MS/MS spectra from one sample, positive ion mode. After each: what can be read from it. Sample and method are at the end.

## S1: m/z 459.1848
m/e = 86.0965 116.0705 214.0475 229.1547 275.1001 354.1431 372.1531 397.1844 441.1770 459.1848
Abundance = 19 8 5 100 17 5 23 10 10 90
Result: Likely formula C20H28N4O7 ([M+Na]+, ion C20H28N4NaO7+). (p = 0.95). Observed at 41 s.
Peak formulas, by exact mass: 86.0965 = C5H12N+ | 116.0705 = C5H10NO2+ | 214.0475 = C10H9NNaO3+ | 229.1547 = C11H21N2O3+ | 275.1001 = C12H16N2NaO4+ loss of C8H12N2O3 | 354.1431 = C17H21N3NaO4+ loss of C3H7NO3 | 372.1531 = C17H23N3NaO5+ loss of C3H5NO2 | 397.1844 = C19H26N4NaO4+ loss of CH2O3 | 459.1848 = precursor

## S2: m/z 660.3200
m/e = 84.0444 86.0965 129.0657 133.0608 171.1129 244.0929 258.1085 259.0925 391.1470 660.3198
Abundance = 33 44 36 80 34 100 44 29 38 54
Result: Likely formula C27H45N7O12 ([M+H]+, ion C27H46N7O12+). (p = 0.99). Observed at 99 s.
Peak formulas, by exact mass: 84.0444 = C4H6NO+ | 86.0965 = C5H12N+ | 129.0657 = C5H9N2O2+ | 133.0608 = C4H9N2O3+ | 171.1129 = C8H15N2O2+ | 244.0929 = C9H14N3O5+ | 258.1085 = C10H16N3O5+ | 259.0925 = C10H15N2O6+ | 391.1470 = C14H23N4O9+ | 660.3198 = precursor

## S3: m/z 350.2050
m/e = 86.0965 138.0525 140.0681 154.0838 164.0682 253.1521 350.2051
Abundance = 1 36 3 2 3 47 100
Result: The ion is C16H29N3NaO4+. May be an in-source fragment. (p = 0.99). Observed at 100 s.
Peak formulas, by exact mass: 138.0525 = C5H9NNaO2+ | 140.0681 = C5H11NNaO2+ | 154.0838 = C6H13NNaO2+ loss of C10H16N2O2 | 164.0682 = C7H11NNaO2+ loss of C9H18N2O2 | 253.1521 = C11H22N2NaO3+ loss of C5H7NO | 350.2051 = precursor

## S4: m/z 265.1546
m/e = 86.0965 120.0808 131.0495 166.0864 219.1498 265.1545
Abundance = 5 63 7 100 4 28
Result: Likely formula C14H20N2O3 ([M+H]+, ion C14H21N2O3+). (p = 0.99). Observed at 107 s.
Structure candidates for C14H20N2O3 [M+H]+, most likely first: Valylphenylalanine, CC(C)C(N)C(=O)NC(Cc1ccccc1)C(=O)O: 0.30 | none of these: 0.70
Peak formulas, by exact mass: 86.0965 = C5H12N+ loss of C9H9NO3 | 120.0808 = C8H10N+ loss of C6H11NO3 | 131.0495 = C9H7O+ loss of C5H14N2O2 | 166.0864 = C9H12NO2+ loss of C5H9NO | 219.1498 = C13H19N2O+ loss of CH2O2 | 265.1545 = precursor

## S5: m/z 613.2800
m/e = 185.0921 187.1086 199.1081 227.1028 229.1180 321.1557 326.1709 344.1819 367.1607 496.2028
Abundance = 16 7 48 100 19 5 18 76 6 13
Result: Likely formula C26H40N6O11 ([M+H]+, ion C26H41N6O11+). Likely class: Polypeptides. (p = 0.96). Observed at 115 s.
Structure candidates for C26H40N6O11 [M+H]+, most likely first: CC(NC(=O)C1CCC(=O)N1)C(=O)NC(CO)C(=O)N1CCCC1C(=O)NC(CCC(=O)O)C(=O)NC(C(=O)O)C(C)C (in silico): 0.13 | none of these: 0.87
Peak formulas, by exact mass: 185.0921 = C8H13N2O3+ | 187.1086 = C8H15N2O3+ | 199.1081 = C9H15N2O3+ | 227.1028 = C10H15N2O4+ | 229.1180 = C10H17N2O4+ | 326.1709 = C15H24N3O5+ | 344.1819 = C15H26N3O6+ | 496.2028 = C21H30N5O9+ loss of C5H11NO2

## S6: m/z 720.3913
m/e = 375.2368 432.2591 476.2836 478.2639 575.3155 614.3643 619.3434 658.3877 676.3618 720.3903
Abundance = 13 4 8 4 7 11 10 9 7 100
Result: Likely formula C32H55N7O10 ([M+Na]+, ion C32H55N7NaO10+). (p = 0.95). Observed at 122 s.
Peak formulas, by exact mass: 575.3155 = C26H44N6NaO7+ loss of C6H11NO3 | 676.3618 = C30H51N7NaO9+ loss of C2H4O | 720.3903 = precursor

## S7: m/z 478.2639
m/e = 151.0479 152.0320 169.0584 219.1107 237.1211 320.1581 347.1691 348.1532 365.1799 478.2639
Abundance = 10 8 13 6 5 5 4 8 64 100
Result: Likely formula C21H37N5O6 ([M+Na]+, ion C21H37N5NaO6+). (p = 0.99). Observed at 130 s.
Peak formulas, by exact mass: 151.0479 = C5H8N2NaO2+ | 152.0320 = C5H7NNaO3+ | 169.0584 = C5H10N2NaO3+ | 219.1107 = C10H16N2NaO2+ | 237.1211 = C10H18N2NaO3+ | 320.1581 = C14H23N3NaO4+ loss of C7H14N2O2 | 347.1691 = C15H24N4NaO4+ loss of C6H13NO2 | 348.1532 = C15H23N3NaO5+ loss of C6H14N2O | 365.1799 = C15H26N4NaO5+ loss of C6H11NO | 478.2639 = precursor

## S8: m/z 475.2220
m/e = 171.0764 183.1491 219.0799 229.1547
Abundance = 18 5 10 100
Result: The ion is C20H35N4O7S+. (p = 1.00). Observed at 136 s.
Peak formulas, by exact mass: 171.0764 = C7H11N2O3+ | 183.1491 = C10H19N2O+ | 229.1547 = C11H21N2O3+

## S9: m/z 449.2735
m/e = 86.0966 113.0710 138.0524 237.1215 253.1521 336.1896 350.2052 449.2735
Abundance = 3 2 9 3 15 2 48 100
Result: Likely formula C21H38N4O5 ([M+Na]+, ion C21H38N4NaO5+). (p = 1.00). Observed at 137 s.
Structure candidates for C21H38N4O5 [M+Na]+, most likely first: CCC(C)C(NC(=O)C(N)C(C)C)C(=O)N1CCCC1C(=O)NC(C(=O)O)C(C)C (in silico): 0.06 | CCC(C)C(N)C(=O)NC(C(=O)N1CCCC1C(=O)NC(C(=O)O)C(C)C)C(C)C (in silico): 0.04 | CC(C)CC(NC(=O)C(N)C(C)C)C(=O)N1CCCC1C(=O)NC(C(=O)O)C(C)C: 0.04 | none of these: 0.86
Peak formulas, by exact mass: 86.0966 = C5H12N+ | 138.0524 = C5H9NNaO2+ | 237.1215 = C10H18N2NaO3+ | 253.1521 = C11H22N2NaO3+ loss of C10H16N2O2 | 350.2052 = C16H29N3NaO4+ loss of C5H9NO | 449.2735 = precursor

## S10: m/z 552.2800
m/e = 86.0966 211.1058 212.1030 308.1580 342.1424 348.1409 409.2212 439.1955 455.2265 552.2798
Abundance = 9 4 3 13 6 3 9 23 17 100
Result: Likely formula C27H39N5O6 ([M+Na]+, ion C27H39N5NaO6+). (p = 0.99). Observed at 153 s.
Peak formulas, by exact mass: 86.0966 = C5H12N+ | 211.1058 = C8H16N2NaO3+ | 212.1030 = C9H14N3O3+ | 308.1580 = C13H23N3NaO4+ | 342.1424 = C16H21N3NaO4+ | 348.1409 = C16H23NNaO6+ | 409.2212 = C21H30N4NaO3+ loss of C6H9NO3 | 439.1955 = C21H28N4NaO5+ loss of C6H11NO | 455.2265 = C22H32N4NaO5+ loss of C5H7NO | 552.2798 = precursor

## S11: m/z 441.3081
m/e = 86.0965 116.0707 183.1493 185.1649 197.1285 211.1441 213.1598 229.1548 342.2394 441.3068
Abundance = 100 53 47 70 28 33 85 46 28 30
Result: Likely formula C22H40N4O5 ([M+H]+, ion C22H41N4O5+). (p = 0.95). Observed at 161 s.
Peak formulas, by exact mass: 86.0965 = C5H12N+ | 116.0707 = C5H10NO2+ | 183.1493 = C10H19N2O+ | 185.1649 = C10H21N2O+ | 197.1285 = C10H17N2O2+ | 211.1441 = C11H19N2O2+ | 213.1598 = C11H21N2O2+ | 229.1548 = C11H21N2O3+ | 342.2394 = C17H32N3O4+ loss of C5H9NO | 441.3068 = precursor

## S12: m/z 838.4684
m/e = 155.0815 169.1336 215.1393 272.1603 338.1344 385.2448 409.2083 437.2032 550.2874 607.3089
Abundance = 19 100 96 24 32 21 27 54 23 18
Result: Likely formula C38H60N8O12 ([M+NH4]+, ion C38H64N9O12+). (p = 0.90). Observed at 165 s.
Structure candidates for C38H60N8O12 [M+NH4]+, most likely first: CC(C)CC(NC(=O)C(NC(=O)C1CCCN1C(=O)C(CCC(=O)O)NC(=O)C1CCC(=O)N1)C(C)C)C(=O)NCC(=O)N1CCCC1C(=O)NC(C(=O)O)C(C)C (in silico): 0.08 | CCC(C)C(NC(=O)C(NC(=O)C1CCCN1C(=O)C(CCC(=O)O)NC(=O)C1CCC(=O)N1)C(C)C)C(=O)NCC(=O)N1CCCC1C(=O)NC(C(=O)O)C(C)C (in silico): 0.05 | none of these: 0.87
Peak formulas, by exact mass: 155.0815 = C7H11N2O2+ | 169.1336 = C9H17N2O+ | 215.1393 = C10H19N2O3+ | 272.1603 = C12H22N3O4+ | 338.1344 = C15H20N3O6+

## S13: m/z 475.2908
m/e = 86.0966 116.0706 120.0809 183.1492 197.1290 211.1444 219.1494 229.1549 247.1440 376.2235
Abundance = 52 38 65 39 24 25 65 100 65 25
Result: Likely formula C25H38N4O5 ([M+H]+, ion C25H39N4O5+). (p = 0.98). Observed at 170 s.
Peak formulas, by exact mass: 86.0966 = C5H12N+ | 116.0706 = C5H10NO2+ | 120.0809 = C8H10N+ | 183.1492 = C10H19N2O+ | 197.1290 = C10H17N2O2+ | 211.1444 = C11H19N2O2+ | 219.1494 = C13H19N2O+ | 229.1549 = C11H21N2O3+ | 247.1440 = C14H19N2O2+ | 376.2235 = C20H30N3O4+ loss of C5H9NO

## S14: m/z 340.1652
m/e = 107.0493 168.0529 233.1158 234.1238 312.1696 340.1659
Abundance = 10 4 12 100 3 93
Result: Likely formula C19H21N3O3 ([M+H]+, ion C19H22N3O3+). (p = 0.81). Observed at 183 s.
Peak formulas, by exact mass: 107.0493 = C7H7O+ | 233.1158 = C12H15N3O2+• | 234.1238 = C12H16N3O2+ loss of C7H6O | 340.1659 = precursor

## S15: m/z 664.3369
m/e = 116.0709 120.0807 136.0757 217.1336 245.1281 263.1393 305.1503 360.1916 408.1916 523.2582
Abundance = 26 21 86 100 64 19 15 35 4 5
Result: Likely formula C35H45N5O8 ([M+H]+, ion C35H46N5O8+). Likely class: Carboxylic acids and derivatives. (p = 0.99). Observed at 196 s.
Structure candidates for C35H45N5O8 [M+H]+, most likely first: CC(=O)NC(C(=O)NC(Cc1ccc(O)cc1)C(=O)N1CCCC1C(=O)NC(Cc1ccccc1)C(=O)N1CCCC1C(=O)O)C(C)C (in silico): 0.13 | none of these: 0.87
Peak formulas, by exact mass: 116.0709 = C5H10NO2+ | 120.0807 = C8H10N+ | 136.0757 = C8H10NO+ | 217.1336 = C13H17N2O+ | 245.1281 = C14H17N2O2+ | 263.1393 = C14H19N2O3+ | 305.1503 = C16H21N2O4+ | 360.1916 = C19H26N3O4+ | 408.1916 = C23H26N3O4+ | 523.2582 = C33H35N2O4+ loss of C2H11N3O4

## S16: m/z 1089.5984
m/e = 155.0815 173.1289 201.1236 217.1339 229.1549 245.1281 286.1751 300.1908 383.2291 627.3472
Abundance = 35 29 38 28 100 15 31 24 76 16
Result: Likely formula C55H80N10O13 ([M+H]+, ion C55H81N10O13+). (p = 0.91). Observed at 203 s.
Structure candidates for C55H80N10O13 [M+H]+, most likely first: CCC(C)C(NC(=O)C1CCCN1C(=O)CNC(=O)C1CCCN1C(=O)C(Cc1ccccc1)NC(=O)C1CCCN1C(=O)C(Cc1ccc(O)cc1)NC(=O)C(NC(=O)C(CC(C)C)NC(=O)C(N)CO)C(C)C)C(=O)O: 0.49 | none of these: 0.51
Peak formulas, by exact mass: 155.0815 = C7H11N2O2+ | 173.1289 = C8H17N2O2+ | 201.1236 = C9H17N2O3+ | 217.1339 = C13H17N2O+ | 229.1549 = C11H21N2O3+ | 245.1281 = C14H17N2O2+

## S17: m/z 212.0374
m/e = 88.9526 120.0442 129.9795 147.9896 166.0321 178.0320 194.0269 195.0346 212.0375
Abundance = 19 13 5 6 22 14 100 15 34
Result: Likely formula C9H9NO3S ([M+H]+, ion C9H10NO3S+). (p = 0.92). Observed at 214 s.
Peak formulas, by exact mass: 120.0442 = C7H6NO+ loss of C2H4O2S | 166.0321 = C8H8NOS+ loss of CH2O2 | 194.0269 = C9H8NO2S+ loss of H2O | 195.0346 = C9H9NO2S+• | 212.0375 = precursor

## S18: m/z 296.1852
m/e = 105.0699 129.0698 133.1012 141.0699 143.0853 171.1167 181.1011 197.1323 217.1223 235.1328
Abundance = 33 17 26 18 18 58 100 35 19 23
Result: The ion is C16H26NO4+. (p = 0.94). Observed at 217 s.
Peak formulas, by exact mass: 105.0699 = C8H9+ loss of C8H17NO4 | 129.0698 = C10H9+ loss of C6H17NO4 | 133.1012 = C10H13+ loss of C6H13NO4 | 141.0699 = C11H9+ loss of C5H17NO4 | 143.0853 = C11H11+ loss of C5H15NO4 | 171.1167 = C13H15+ loss of C3H11NO4 | 181.1011 = C14H13+ loss of C2H13NO4 | 197.1323 = C15H17+ loss of CH9NO4 | 217.1223 = C14H17O2+ loss of C2H9NO2 | 235.1328 = C14H19O3+ loss of C2H7NO

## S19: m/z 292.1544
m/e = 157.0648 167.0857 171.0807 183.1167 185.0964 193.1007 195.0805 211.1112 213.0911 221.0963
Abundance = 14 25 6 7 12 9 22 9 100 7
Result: The ion is C16H22NO4+. (p = 1.00). Observed at 232 s.
Peak formulas, by exact mass: 157.0648 = C11H9O+ loss of C5H13NO3 | 167.0857 = C13H11+ loss of C3H11NO4 | 171.0807 = C12H11O+ loss of C4H11NO3 | 183.1167 = C14H15+ loss of C2H7NO4 | 185.0964 = C13H13O+ loss of C3H9NO3 | 193.1007 = C15H13+ loss of CH9NO4 | 195.0805 = C14H11O+ loss of C2H11NO3 | 211.1112 = C15H15O+ loss of CH7NO3 | 213.0911 = C14H13O2+ loss of C2H9NO2 | 221.0963 = C16H13O+ loss of H9NO3

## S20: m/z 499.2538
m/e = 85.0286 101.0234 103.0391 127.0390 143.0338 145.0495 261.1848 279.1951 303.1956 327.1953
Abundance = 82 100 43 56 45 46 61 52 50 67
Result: Likely formula C25H38O10 ([M+H]+, ion C25H39O10+). (p = 0.91). Observed at 244 s.
Peak formulas, by exact mass: 85.0286 = C4H5O2+ | 101.0234 = C4H5O3+ | 103.0391 = C4H7O3+ | 127.0390 = C6H7O3+ | 143.0338 = C6H7O4+ | 145.0495 = C6H9O4+ | 261.1848 = C17H25O2+ | 279.1951 = C17H27O3+ | 303.1956 = C19H27O3+ loss of C6H12O7

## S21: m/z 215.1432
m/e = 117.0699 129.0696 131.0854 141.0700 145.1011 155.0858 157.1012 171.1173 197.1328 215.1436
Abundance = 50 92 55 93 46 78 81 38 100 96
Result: The ion is C15H19O+. (p = 1.00). Observed at 255 s.
Peak formulas, by exact mass: 117.0699 = C9H9+ loss of C6H10O | 129.0696 = C10H9+ loss of C5H10O | 131.0854 = C10H11+ loss of C5H8O | 141.0700 = C11H9+ loss of C4H10O | 145.1011 = C11H13+ loss of C4H6O | 155.0858 = C12H11+ loss of C3H8O | 157.1012 = C12H13+ loss of C3H6O | 171.1173 = C13H15+ loss of C2H4O | 197.1328 = C15H17+ loss of H2O | 215.1436 = precursor

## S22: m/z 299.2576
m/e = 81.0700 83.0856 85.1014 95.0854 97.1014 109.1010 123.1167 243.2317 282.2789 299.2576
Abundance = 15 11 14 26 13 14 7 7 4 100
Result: The ion is C18H35O3+. (p = 1.00). Observed at 292 s.
Peak formulas, by exact mass: 81.0700 = C6H9+ | 83.0856 = C6H11+ | 85.1014 = C6H13+ | 95.0854 = C7H11+ | 97.1014 = C7H13+ | 109.1010 = C8H13+ loss of C10H22O3 | 123.1167 = C9H15+ loss of C9H20O3 | 243.2317 = C15H31O2+ loss of C3H4O | 299.2576 = precursor

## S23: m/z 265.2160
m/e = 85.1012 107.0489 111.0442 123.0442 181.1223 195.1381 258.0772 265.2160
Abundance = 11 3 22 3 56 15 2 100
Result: The ion is C17H29O2+. (p = 1.00). Observed at 316 s.
Peak formulas, by exact mass: 85.1012 = C6H13+ loss of C11H16O2 | 107.0489 = C7H7O+ loss of C10H22O | 111.0442 = C6H7O2+ loss of C11H22 | 123.0442 = C7H7O2+ loss of C10H22 | 181.1223 = C11H17O2+ loss of C6H12 | 195.1381 = C12H19O2+ loss of C5H10 | 265.2160 = precursor

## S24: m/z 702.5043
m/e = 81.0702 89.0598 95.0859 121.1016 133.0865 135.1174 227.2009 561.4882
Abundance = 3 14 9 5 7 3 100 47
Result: [M+H]+ of PE 33:2, C38H72NO8P (rule-based lipid annotation). Only the total of carbons and double bonds is known. Observed at 317 s.
Peak formulas, by exact mass: 95.0859 = C7H11+ | 121.1016 = C9H13+ | 227.2009 = C14H27O2+ | 561.4882 = C36H65O4+ loss of C2H8NO4P

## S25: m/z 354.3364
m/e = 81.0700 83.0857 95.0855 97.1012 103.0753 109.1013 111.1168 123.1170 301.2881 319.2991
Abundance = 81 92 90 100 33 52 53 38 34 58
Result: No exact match. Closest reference: a known compound, NCCCCCCCCCCCCCCCC(=O)C1CCCCC1 ([M+H]+ 338.3417), shifted by +15.9949 (+O). That gives C22H43NO2 ([M+H]+). The scaffold is a hypothesis. Observed at 342 s.
Peak formulas, by exact mass: 81.0700 = C6H9+ | 83.0857 = C6H11+ | 95.0855 = C7H11+ | 97.1012 = C7H13+ | 109.1013 = C8H13+ | 111.1168 = C8H15+ | 123.1170 = C9H15+ | 319.2991 = C22H39O+ loss of H2O + NH3

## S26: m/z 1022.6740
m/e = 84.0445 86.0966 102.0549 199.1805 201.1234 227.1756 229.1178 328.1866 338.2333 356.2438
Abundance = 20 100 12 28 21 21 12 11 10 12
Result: Likely formula C52H91N7O13 ([M+H]+, ion C52H92N7O13+). Likely class: Peptidomimetics. (p = 0.97). Observed at 345 s.
Structure candidates for C52H91N7O13 [M+H]+, most likely first: CC(C)CCCCCCCCCC1CC(=O)NC(CCC(=O)O)C(=O)NC(CC(C)C)C(=O)NC(CC(C)C)C(=O)NC(C(C)C)C(=O)NC(CC(=O)O)C(=O)NC(CC(C)C)C(=O)NC(C(C)C)C(=O)O1: 0.44 | CCC(C)CCCCCCCCC1CC(=O)NC(CCC(=O)O)C(=O)NC(CC(C)C)C(=O)NC(CC(C)C)C(=O)NC(C(C)C)C(=O)NC(CC(=O)O)C(=O)NC(CC(C)C)C(=O)NC(C(C)C)C(=O)O1: 0.12 | CCCCCCCCCCCCCC1OC(=O)C(CC(C)C)NC(=O)C(CC(C)C)NC(=O)C(CC(=O)O)NC(=O)C(C(C)C)NC(=O)C(CC(C)C)NC(=O)C(C(C)C)NC(=O)C(CCC(=O)O)NC1=O: 0.04 | none of these: 0.40
Peak formulas, by exact mass: 84.0445 = C4H6NO+ | 86.0966 = C5H12N+ | 102.0549 = C4H8NO2+ | 199.1805 = C11H23N2O+ | 201.1234 = C9H17N2O3+ | 227.1756 = C12H23N2O2+ | 229.1178 = C10H17N2O4+ | 328.1866 = C15H26N3O5+

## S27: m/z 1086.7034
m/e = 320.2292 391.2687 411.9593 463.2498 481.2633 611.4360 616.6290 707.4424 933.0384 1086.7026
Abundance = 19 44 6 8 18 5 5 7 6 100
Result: Likely formula C55H97N7O13 ([M+Na]+, ion C55H97N7NaO13+). (p = 0.93). Observed at 354 s.
Peak formulas, by exact mass: 320.2292 = C13H30N5O4+ | 1086.7026 = precursor

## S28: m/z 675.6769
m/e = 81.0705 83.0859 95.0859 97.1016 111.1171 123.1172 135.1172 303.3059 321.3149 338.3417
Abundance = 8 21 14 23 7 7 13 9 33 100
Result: The ion is C44H87N2O2+. Likely class: Fatty Acyls. (p = 0.99). Observed at 372 s.
Peak formulas, by exact mass: 81.0705 = C6H9+ | 83.0859 = C6H11+ | 95.0859 = C7H11+ | 97.1016 = C7H13+ | 111.1171 = C8H15+ | 123.1172 = C9H15+ | 135.1172 = C10H15+ | 321.3149 = C22H41O+ | 338.3417 = C22H44NO+

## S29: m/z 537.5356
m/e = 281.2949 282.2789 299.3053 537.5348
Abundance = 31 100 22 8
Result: The ion is C34H69N2O2+. (p = 1.00). Observed at 427 s.
Peak formulas, by exact mass: 281.2949 = C18H37N2+ | 282.2789 = C18H36NO+ | 299.3053 = C18H39N2O+ | 537.5348 = precursor

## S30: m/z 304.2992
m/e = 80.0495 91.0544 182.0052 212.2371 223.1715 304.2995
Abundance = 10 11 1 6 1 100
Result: The ion is C21H38N+. (p = 1.00). Observed at 458 s.
Peak formulas, by exact mass: 80.0495 = C5H6N+ | 91.0544 = C7H7+ | 212.2371 = C14H30N+ loss of C7H8 | 304.2995 = precursor

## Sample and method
Listed for the study as a whole: Pseudomonas, Bacillus
Acquired on: Q Exactive
Study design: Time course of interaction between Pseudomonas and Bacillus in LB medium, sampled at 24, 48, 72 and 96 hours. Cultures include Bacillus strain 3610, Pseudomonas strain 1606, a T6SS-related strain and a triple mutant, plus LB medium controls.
Time: 24 hours
Medium: LB
Dataset: Pseud Bac timecourse
